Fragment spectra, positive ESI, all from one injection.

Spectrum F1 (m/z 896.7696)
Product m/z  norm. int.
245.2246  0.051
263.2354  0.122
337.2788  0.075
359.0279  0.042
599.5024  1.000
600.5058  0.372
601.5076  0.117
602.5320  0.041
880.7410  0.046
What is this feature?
[M+NH4]+ of TG 54:6, C57H98O6 (rule-based lipid annotation). Sum composition; the individual chains are not resolved. RT = 585 s.
Peak formulas, by exact mass: 263.2354: C18H31O+ | 599.5024: C39H67O4+ | 602.5320: C35H72NO6+ | 880.7410: C56H98NO6+ (CH4 lost)

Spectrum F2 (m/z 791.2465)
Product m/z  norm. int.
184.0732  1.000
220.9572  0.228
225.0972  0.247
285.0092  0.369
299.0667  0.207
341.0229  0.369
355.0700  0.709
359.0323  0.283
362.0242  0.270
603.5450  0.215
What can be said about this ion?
No confident match or formula. RT = 542 s

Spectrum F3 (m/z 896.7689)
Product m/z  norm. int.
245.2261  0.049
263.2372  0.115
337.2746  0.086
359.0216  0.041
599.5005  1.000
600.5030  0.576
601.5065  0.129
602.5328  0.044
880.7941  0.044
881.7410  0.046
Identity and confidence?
Level 3: TG 54:6 | C57H98O6 | [M+NH4]+. RT = 617 s.
Peak formulas, by exact mass: 245.2261: C18H29+ | 263.2372: C18H31O+ | 337.2746: C21H37O3+ | 599.5005: C39H67O4+ | 602.5328: C35H72NO6+

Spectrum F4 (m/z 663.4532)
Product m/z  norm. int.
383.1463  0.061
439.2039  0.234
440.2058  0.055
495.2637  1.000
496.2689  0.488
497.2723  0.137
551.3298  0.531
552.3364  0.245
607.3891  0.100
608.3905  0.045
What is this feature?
[M+H]+ of Tris(2,4-di-tert-butylphenyl)phosphate (C42H63O4P); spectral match. O=P(Oc1ccc(C(C)(C)C)cc1C(C)(C)C)(Oc1ccc(C(C)(C)C)cc1C(C)(C)C)Oc1ccc(C(C)(C)C)cc1C(C)(C)C. Compound class: Organic phosphoric acids and derivatives. RT = 681 s.
Peak formulas, by exact mass: 439.2039: C26H32O4P+ | 495.2637: C30H40O4P+ | 551.3298: C34H48O4P+ | 552.3364: C34H49O4P+• | 607.3891: C38H56O4P+ (C4H8 lost)

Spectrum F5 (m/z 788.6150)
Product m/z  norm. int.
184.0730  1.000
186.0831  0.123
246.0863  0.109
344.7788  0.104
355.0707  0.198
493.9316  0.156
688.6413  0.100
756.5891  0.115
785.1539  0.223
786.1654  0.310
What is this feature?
Level 3: PC 36:1 | C44H86NO8P | [M+H]+. RT = 551 s.
Peak formulas, by exact mass: 184.0730: C5H15NO4P+ | 756.5891: C43H83NO7P+ (CH4O lost)

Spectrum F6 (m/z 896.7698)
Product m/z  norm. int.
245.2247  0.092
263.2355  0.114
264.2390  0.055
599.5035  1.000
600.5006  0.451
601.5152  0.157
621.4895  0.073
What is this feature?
Composition C57H102NO6+; not identified further. Likely class: Glycerolipids. RT = 616 s.
Peak formulas, by exact mass: 263.2355: C18H31O+ | 599.5035: C39H67O4+ | 600.5006: C38H66NO4+

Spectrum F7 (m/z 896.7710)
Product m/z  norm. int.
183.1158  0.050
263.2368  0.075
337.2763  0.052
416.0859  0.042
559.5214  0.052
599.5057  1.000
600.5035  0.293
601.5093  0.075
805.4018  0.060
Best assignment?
[M+NH4]+ of TG 54:6, C57H98O6 (rule-based lipid annotation). Only the total of carbons and double bonds is known. RT = 561 s.
Peak formulas, by exact mass: 183.1158: C14H15+ | 263.2368: C18H31O+ | 559.5214: C41H67+ | 599.5057: C39H67O4+

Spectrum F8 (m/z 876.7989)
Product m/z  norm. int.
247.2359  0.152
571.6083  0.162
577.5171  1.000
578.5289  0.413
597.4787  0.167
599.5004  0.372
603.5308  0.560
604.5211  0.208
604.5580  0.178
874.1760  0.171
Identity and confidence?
triacylglycerol; TG 52:2; C55H102O6; [M+NH4]+. Only the total of carbons and double bonds is known. RT = 565 s.
Peak formulas, by exact mass: 577.5171: C37H69O4+

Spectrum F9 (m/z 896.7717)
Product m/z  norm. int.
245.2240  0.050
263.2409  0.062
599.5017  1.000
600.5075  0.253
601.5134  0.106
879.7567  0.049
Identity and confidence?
triacylglycerol; TG 54:6; C57H98O6; [M+NH4]+. RT = 586 s.
Peak formulas, by exact mass: 599.5017: C39H67O4+

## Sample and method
Instrument: maXis
Run type: blank
Method: C18 reversed phase, ESI, maXis Q-TOF
Data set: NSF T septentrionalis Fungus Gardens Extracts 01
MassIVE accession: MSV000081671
